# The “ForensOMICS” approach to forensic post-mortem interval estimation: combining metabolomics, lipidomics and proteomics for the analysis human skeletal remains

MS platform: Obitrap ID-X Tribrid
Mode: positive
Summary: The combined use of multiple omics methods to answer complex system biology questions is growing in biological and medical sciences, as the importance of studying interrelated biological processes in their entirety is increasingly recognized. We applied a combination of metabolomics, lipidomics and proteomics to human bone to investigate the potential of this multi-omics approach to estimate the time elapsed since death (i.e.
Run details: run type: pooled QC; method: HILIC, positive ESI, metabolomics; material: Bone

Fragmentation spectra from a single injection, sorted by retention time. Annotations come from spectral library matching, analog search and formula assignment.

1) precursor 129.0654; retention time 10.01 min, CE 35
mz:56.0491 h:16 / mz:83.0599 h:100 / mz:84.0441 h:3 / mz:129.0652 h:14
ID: Composition C5H9N2O2+; not identified further. Class: Carboxylic acids and derivatives. Confidence 1.00.
Structure candidates, most likely first: Glutamine, NC(=O)CCC(N)C(=O)O as [M+H-H2O]+ 30%; 2-Amino-4-cyanobutanoic acid, N#CCCC(N)C(=O)O as [M+H]+ 17%; 5-amino-3,4-dihydro-2H-pyrrole-2-carboxylic acid, NC1=NC(C(=O)O)CC1 as [M+H]+ 6%; something else 47%
Peak formulas, by exact mass: 129.0652 C5H9N2O2+ precursor; 83.0599 C4H7N2+ (loss of CH2O2); 56.0491 C3H6N+ (loss of C2H3NO2)

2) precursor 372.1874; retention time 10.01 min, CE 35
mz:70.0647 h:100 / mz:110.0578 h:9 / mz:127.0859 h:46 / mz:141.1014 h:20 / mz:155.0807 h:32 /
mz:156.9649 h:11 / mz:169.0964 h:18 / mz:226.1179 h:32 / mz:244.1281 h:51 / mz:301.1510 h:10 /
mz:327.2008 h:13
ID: C15H26N5O6+; most likely C15H25N5O6 as [M+H]+. No structure assigned. Class: Polypeptides. Confidence 0.97.
Structure candidates for C15H25N5O6 [M+H]+, most likely first: CC(N)C(=O)NCC(=O)N1CCCC1C(=O)NC(C)C(=O)NCC(=O)O (in silico) 21%; something else 79%
Peak formulas, by exact mass: 244.1281 C10H18N3O4+; 226.1179 C10H16N3O3+; 169.0964 C8H13N2O2+; 155.0807 C7H11N2O2+; 141.1014 C7H13N2O+; 127.0859 C6H11N2O+; 70.0647 C4H8N+

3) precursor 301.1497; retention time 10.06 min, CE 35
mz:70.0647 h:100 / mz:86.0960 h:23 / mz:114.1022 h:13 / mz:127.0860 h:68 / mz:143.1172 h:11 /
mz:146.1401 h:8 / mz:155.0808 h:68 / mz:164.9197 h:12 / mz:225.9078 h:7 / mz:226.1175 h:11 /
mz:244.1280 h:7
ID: C12H21N4O5+; most likely C12H20N4O5 as [M+H]+. No structure assigned. Class: Polypeptides. Confidence 0.96.
Structure candidates for C12H20N4O5 [M+H]+, most likely first: CC(NC(=O)C1CCCN1C(=O)CN)C(=O)NCC(=O)O (in silico) 14%; something else 86%
Peak formulas, by exact mass: 244.1280 C10H18N3O4+ (loss of C2H3NO); 226.1175 C10H16N3O3+ (loss of C2H5NO2); 155.0808 C7H11N2O2+; 143.1172 C7H15N2O+; 127.0860 C6H11N2O+; 114.1022 C5H12N3+; 86.0960 C5H12N+; 70.0647 C4H8N+

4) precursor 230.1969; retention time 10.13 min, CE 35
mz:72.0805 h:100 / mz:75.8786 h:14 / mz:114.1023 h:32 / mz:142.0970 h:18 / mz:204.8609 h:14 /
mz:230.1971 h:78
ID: C10H24N5O+; most likely C10H23N5O as [M+H]+. No structure assigned. Class: Carboxylic acids and derivatives. Confidence 0.97.
Structure candidates for C10H23N5O [M+H]+, most likely first: CC(C)C(N)C(=O)NCCCCNC(=N)N (in silico) 15%; CC(C)C(NC(=O)C(N)CCCN)C(=N)N 4%; N=C(NCCCCN)NCCCCNC=O (in silico) 3%; something else 78%
Peak formulas, by exact mass: 230.1971 C10H24N5O+ precursor; 142.0970 C6H12N3O+ (loss of C4H12N2); 114.1023 C5H12N3+; 72.0805 C4H10N+

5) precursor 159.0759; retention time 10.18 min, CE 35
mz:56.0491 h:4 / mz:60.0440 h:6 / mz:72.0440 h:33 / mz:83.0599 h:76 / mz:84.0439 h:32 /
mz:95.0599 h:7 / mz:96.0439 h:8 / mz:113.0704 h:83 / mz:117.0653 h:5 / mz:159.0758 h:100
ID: [M+H]+ of 5-hydroxyectoine (C6H10N2O3); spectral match. OC(=O)C1N=C(C)NCC1O.
Peak formulas, by exact mass: 159.0758 C6H11N2O3+ precursor; 117.0653 C4H9N2O2+ (loss of C2H2O); 113.0704 C5H9N2O+ (loss of CH2O2); 96.0439 C5H6NO+ (loss of CH5NO2); 95.0599 C5H7N2+ (loss of CH2O2 + H2O); 84.0439 C4H6NO+ (loss of C2H5NO2); 83.0599 C4H7N2+ (loss of C2H4O3); 72.0440 C3H6NO+ (loss of C3H5NO2); 60.0440 C2H6NO+ (loss of C4H5NO2); 56.0491 C3H6N+

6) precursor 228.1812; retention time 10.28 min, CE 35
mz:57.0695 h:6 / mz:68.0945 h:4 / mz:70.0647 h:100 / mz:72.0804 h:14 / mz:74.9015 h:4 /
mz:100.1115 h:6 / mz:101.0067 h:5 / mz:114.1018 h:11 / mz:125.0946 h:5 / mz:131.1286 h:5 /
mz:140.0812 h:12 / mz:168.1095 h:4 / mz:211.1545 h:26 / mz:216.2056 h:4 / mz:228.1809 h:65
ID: C10H22N5O+; most likely C10H21N5O as [M+H]+. No structure assigned. Class: Carboxylic acids and derivatives. Confidence 0.96.
Structure candidates for C10H21N5O [M+H]+, most likely first: N=C(N)NCCCCNC(=O)C1CCCN1 (in silico) 16%; something else 84%
Peak formulas, by exact mass: 228.1809 C10H22N5O+ precursor; 211.1545 C10H19N4O+ (loss of NH3); 140.0812 C6H10N3O+ (loss of C4H12N2); 131.1286 C5H15N4+ (loss of C5H7NO); 114.1018 C5H12N3+; 100.1115 C6H14N+; 72.0804 C4H10N+; 70.0647 C4H8N+; 57.0695 C4H9+

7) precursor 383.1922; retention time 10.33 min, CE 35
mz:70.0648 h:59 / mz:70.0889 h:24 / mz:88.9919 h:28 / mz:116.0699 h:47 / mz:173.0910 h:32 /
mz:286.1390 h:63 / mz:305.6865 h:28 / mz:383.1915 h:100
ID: C17H27N4O6+; most likely C17H26N4O6 as [M+H]+. No structure assigned. Confidence 0.91.
Structure candidates for C17H26N4O6 [M+H]+, most likely first: O=C(O)C1CCCN1C(=O)CNC(=O)C1CC(O)CN1C(=O)C1CCCN1 (in silico) 20%; something else 80%
Peak formulas, by exact mass: 383.1915 C17H27N4O6+ precursor; 286.1390 C12H20N3O5+ (loss of C5H7NO); 173.0910 C7H13N2O3+; 116.0699 C5H10NO2+; 70.0648 C4H8N+

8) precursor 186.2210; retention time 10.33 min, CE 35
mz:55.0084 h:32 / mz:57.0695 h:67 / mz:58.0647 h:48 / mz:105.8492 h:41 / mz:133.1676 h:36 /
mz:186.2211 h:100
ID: Composition C12H28N+; not identified further. Class: Organonitrogen compounds. Confidence 1.00.
Peak formulas, by exact mass: 186.2211 C12H28N+ precursor; 58.0647 C3H8N+; 57.0695 C4H9+

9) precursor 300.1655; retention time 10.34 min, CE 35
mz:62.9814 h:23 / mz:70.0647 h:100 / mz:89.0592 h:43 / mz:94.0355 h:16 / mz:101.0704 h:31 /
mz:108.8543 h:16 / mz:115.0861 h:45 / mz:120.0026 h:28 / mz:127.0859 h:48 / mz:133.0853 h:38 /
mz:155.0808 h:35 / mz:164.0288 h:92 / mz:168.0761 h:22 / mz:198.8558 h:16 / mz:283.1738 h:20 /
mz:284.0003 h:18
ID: C12H22N5O4+; most likely C12H21N5O4 as [M+H]+. No structure assigned. Confidence 0.95.
Structure candidates for C12H21N5O4 [M+H]+, most likely first: NC(=O)CCC(N)C(=O)NCC(=O)N1CCCC1C(N)=O (in silico) 14%; NCC(=O)NC(CCC(N)=O)C(=O)N1CCCC1C(N)=O (in silico) 3%; something else 83%
Peak formulas, by exact mass: 168.0761 C7H10N3O2+; 155.0808 C7H11N2O2+; 133.0853 C6H13O3+; 127.0859 C6H11N2O+; 115.0861 C5H11N2O+; 101.0704 C4H9N2O+; 89.0592 C4H9O2+; 70.0647 C4H8N+

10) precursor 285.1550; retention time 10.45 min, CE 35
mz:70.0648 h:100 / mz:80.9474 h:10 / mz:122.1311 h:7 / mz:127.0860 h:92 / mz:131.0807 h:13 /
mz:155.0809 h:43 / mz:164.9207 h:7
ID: C12H21N4O4+; most likely C12H20N4O4 as [M+H]+. No structure assigned. Confidence 1.00.
Structure candidates for C12H20N4O4 [M+H]+, most likely first: NCC(=O)N1CCCC1C(=O)N1CC(O)CC1C(N)=O (in silico) 14%; something else 86%
Peak formulas, by exact mass: 155.0809 C7H11N2O2+; 131.0807 C5H11N2O2+; 127.0860 C6H11N2O+; 70.0648 C4H8N+

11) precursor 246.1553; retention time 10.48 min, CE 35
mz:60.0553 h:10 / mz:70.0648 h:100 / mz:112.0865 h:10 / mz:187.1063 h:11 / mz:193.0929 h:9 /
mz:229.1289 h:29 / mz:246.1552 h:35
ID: C9H20N5O3+; most likely C9H19N5O3 as [M+H]+. No structure assigned. Confidence 0.99.
Structure candidates for C9H19N5O3 [M+H]+, most likely first: Arginylalanine, CC(NC(=O)C(N)CCCNC(=N)N)C(=O)O 10%; something else 90%
Peak formulas, by exact mass: 246.1552 C9H20N5O3+ precursor; 229.1289 C9H17N4O3+ (loss of NH3); 187.1063 C8H15N2O3+ (loss of CH5N3); 112.0865 C5H10N3+; 70.0648 C4H8N+

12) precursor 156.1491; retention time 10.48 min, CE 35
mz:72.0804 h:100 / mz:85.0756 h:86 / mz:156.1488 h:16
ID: C8H18N3+; most likely C8H17N3 as [M+H]+. No structure assigned. Confidence 0.78.
Peak formulas, by exact mass: 156.1488 C8H18N3+ precursor; 85.0756 C4H9N2+ (loss of C4H9N); 72.0804 C4H10N+ (loss of C4H8N2)

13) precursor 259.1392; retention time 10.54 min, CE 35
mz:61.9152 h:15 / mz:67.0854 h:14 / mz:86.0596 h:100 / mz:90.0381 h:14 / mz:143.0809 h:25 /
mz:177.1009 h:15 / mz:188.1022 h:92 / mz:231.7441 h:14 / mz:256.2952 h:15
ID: C10H19N4O4+; most likely C10H18N4O4 as [M+H]+. No structure assigned. Class: Carboxylic acids and derivatives. Confidence 0.95.
Structure candidates for C10H18N4O4 [M+H]+, most likely first: CC(N)C(=O)N1CC(O)CC1C(=O)NCC(N)=O (in silico) 23%; something else 77%
Peak formulas, by exact mass: 188.1022 C7H14N3O3+ (loss of C3H5NO); 143.0809 C6H11N2O2+; 86.0596 C4H8NO+

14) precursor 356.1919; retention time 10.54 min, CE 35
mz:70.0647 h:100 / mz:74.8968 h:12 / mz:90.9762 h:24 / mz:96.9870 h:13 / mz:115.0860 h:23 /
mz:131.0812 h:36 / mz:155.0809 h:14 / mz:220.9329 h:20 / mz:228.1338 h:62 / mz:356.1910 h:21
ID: C15H26N5O5+; most likely C15H25N5O5 as [M+H]+. No structure assigned. Confidence 0.94.
Peak formulas, by exact mass: 356.1910 C15H26N5O5+ precursor; 228.1338 C10H18N3O3+; 155.0809 C7H11N2O2+; 131.0812 C5H11N2O2+; 115.0860 C5H11N2O+; 70.0647 C4H8N+

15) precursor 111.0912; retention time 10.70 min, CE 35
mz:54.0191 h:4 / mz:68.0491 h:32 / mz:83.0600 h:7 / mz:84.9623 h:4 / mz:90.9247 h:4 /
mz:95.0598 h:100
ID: Composition C6H11N2+; not identified further. Confidence 1.00.
Peak formulas, by exact mass: 95.0598 C5H7N2+ (loss of CH4); 83.0600 C4H7N2+ (loss of C2H4); 68.0491 C4H6N+ (loss of C2H5N)

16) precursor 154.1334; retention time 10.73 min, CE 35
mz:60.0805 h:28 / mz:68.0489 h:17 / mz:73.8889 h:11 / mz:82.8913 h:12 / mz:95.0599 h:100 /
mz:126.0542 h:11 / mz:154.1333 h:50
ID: Composition C8H16N3+; not identified further. May be an in-source fragment. Confidence 1.00.
Peak formulas, by exact mass: 154.1333 C8H16N3+ precursor; 95.0599 C5H7N2+ (loss of C3H9N); 68.0489 C4H6N+ (loss of C4H10N2); 60.0805 C3H10N+ (loss of C5H6N2)

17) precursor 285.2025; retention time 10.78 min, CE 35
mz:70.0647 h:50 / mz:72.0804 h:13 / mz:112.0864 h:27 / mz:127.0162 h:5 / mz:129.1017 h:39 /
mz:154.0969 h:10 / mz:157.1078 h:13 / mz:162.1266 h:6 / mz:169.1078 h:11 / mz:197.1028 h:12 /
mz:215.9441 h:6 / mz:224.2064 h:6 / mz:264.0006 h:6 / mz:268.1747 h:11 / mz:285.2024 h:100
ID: C12H25N6O2+; most likely C12H24N6O2 as [M+H]+. No structure assigned. Confidence 0.98.
Structure candidates for C12H24N6O2 [M+H]+, most likely first: NC(N)=NCCCC(N)C(=O)NCC(=O)N1CCCC1 (in silico) 22%; something else 78%
Peak formulas, by exact mass: 285.2024 C12H25N6O2+ precursor; 268.1747 C12H22N5O2+ (loss of NH3); 197.1028 C8H13N4O2+ (loss of C4H12N2); 169.1078 C7H13N4O+; 157.1078 C6H13N4O+; 154.0969 C7H12N3O+; 129.1017 C6H13N2O+; 112.0864 C5H10N3+; 72.0804 C4H10N+; 70.0647 C4H8N+

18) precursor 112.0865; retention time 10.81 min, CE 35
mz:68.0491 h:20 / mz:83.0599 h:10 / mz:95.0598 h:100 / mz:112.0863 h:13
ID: Best structure, with high confidence: Histamine, NCCc1c[nH]cn1 (C5H9N3, [M+H]+). Confidence 0.97.
Structure candidates for C5H9N3 [M+H]+, most likely first: Histamine, NCCc1c[nH]cn1 97%; something else 3%
Peak formulas, by exact mass: 112.0863 C5H10N3+ precursor; 95.0598 C5H7N2+ (loss of NH3); 83.0599 C4H7N2+ (loss of CH3N); 68.0491 C4H6N+ (loss of CH4N2)

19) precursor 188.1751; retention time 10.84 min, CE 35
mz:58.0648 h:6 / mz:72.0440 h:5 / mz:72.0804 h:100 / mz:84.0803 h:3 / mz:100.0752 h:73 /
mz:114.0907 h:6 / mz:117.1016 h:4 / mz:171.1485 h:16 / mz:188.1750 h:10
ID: C9H21N3O, seen as [M+H]+. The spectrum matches N1-Acetylspermidine, CC(=O)NCCCNCCCCN (MSI level 2).
Peak formulas, by exact mass: 188.1750 C9H22N3O+ precursor; 171.1485 C9H19N2O+ (loss of NH3); 117.1016 C5H13N2O+ (piece *NCCCNC(C)=O); 114.0907 C6H12NO+ (loss of C3H10N2); 100.0752 C5H10NO+ (piece *CCCNC(C)=O); 84.0803 C5H10N+; 72.0804 C4H10N+ (piece *CCCCN); 72.0440 C3H6NO+; 58.0648 C3H8N+

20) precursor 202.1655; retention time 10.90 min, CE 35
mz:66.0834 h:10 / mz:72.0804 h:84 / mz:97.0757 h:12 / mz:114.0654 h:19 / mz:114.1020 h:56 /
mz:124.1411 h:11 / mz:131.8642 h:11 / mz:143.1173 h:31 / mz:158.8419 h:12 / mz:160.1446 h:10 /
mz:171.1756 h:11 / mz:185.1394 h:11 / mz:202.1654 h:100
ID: C8H20N5O+; most likely C8H19N5O as [M+H]+. No structure assigned. Class: Carboxylic acids and derivatives. Confidence 0.94.
Structure candidates for C8H19N5O [M+H]+, most likely first: N=C(N)NCCCCNC(=O)CCN (in silico) 6%; 2-amino-N-[4-(diaminomethylideneamino)butyl]propanamide, CC(N)C(=O)NCCCCN=C(N)N (in silico) 4%; CNCC(=O)NCCCCNC(=N)N (in silico) 4%; something else 86%
Peak formulas, by exact mass: 202.1654 C8H20N5O+ precursor; 185.1394 C8H17N4O+ (loss of NH3); 160.1446 C7H18N3O+ (loss of CH2N2); 143.1173 C7H15N2O+ (loss of CH5N3); 114.1020 C5H12N3+ (loss of C3H8N2O); 114.0654 C4H8N3O+ (loss of C4H12N2); 97.0757 C5H9N2+; 72.0804 C4H10N+

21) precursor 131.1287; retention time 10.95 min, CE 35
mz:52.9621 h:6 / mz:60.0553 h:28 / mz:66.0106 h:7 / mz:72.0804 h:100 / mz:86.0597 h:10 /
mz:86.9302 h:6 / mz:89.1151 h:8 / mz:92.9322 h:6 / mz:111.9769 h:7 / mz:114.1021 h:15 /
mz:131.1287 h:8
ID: Best structure, with high confidence: Agmatine, N=C(N)NCCCCN (C5H14N4, [M+H]+). Confidence 0.91.
Structure candidates for C5H14N4 [M+H]+, most likely first: Agmatine, N=C(N)NCCCCN 91%; something else 9%
Peak formulas, by exact mass: 131.1287 C5H15N4+ precursor; 114.1021 C5H12N3+ (loss of NH3); 72.0804 C4H10N+ (piece *CCCCN)

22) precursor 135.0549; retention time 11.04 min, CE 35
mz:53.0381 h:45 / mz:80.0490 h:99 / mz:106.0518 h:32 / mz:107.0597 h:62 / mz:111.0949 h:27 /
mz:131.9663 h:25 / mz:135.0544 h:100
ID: Composition C7H7N2O+; not identified further. Confidence 1.00.
Peak formulas, by exact mass: 135.0544 C7H7N2O+ precursor; 107.0597 C6H7N2+ (loss of CO); 106.0518 C6H6N2+•; 80.0490 C5H6N+ (loss of C2HNO); 53.0381 C4H5+ (loss of C3H2N2O)

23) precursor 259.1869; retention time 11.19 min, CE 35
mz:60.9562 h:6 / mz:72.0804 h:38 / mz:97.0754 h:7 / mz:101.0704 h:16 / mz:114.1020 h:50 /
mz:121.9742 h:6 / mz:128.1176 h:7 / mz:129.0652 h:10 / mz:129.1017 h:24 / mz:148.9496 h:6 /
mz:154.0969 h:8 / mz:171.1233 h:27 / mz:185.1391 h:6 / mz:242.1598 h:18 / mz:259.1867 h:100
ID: C10H23N6O2+; most likely C10H22N6O2 as [M+H]+. No structure assigned. Class: Carboxylic acids and derivatives. Confidence 0.97.
Structure candidates for C10H22N6O2 [M+H]+, most likely first: CC(N)C(=O)NCC(=O)NCCCCN=C(N)N (in silico) 19%; something else 81%
Peak formulas, by exact mass: 259.1867 C10H23N6O2+ precursor; 242.1598 C10H20N5O2+ (loss of NH3); 185.1391 C8H17N4O+ (loss of C2H6N2O); 171.1233 C7H15N4O+ (loss of C3H8N2O); 154.0969 C7H12N3O+; 129.1017 C6H13N2O+; 129.0652 C5H9N2O2+; 128.1176 C6H14N3+; 114.1020 C5H12N3+; 101.0704 C4H9N2O+; 97.0754 C5H9N2+; 72.0804 C4H10N+

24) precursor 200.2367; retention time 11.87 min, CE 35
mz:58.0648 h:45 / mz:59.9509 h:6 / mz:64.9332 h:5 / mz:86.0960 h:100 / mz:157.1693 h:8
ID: Composition C13H30N+; not identified further. Class: Organonitrogen compounds. Confidence 1.00.
Structure candidates for C13H30N [M]+, most likely first: diethyl-methyl-octylazanium, CCCCCCCC[N+](C)(CC)CC 10%; triethyl(heptyl)azanium, CCCCCCC[N+](CC)(CC)CC 4%; something else 86%
Peak formulas, by exact mass: 86.0960 C5H12N+; 58.0648 C3H8N+

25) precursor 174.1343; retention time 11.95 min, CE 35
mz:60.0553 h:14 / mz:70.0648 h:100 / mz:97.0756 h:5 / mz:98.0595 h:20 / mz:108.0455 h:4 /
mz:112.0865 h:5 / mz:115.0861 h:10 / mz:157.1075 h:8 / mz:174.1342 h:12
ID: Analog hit: Arginine | N=C(N)NCCCC(N)C(=O)O | [M+H]+ | delta -0.9840 | +HN -O. (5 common, 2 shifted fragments) Likely C6H15N5O, observed as [M+H]+. The scaffold is a hypothesis.
Peak formulas, by exact mass: 174.1342 C6H16N5O+ precursor; 157.1075 C6H13N4O+ (loss of NH3); 115.0861 C5H11N2O+ (loss of CH5N3); 112.0865 C5H10N3+ (loss of CH6N2O); 97.0756 C5H9N2+ (loss of CH7N3O); 70.0648 C4H8N+
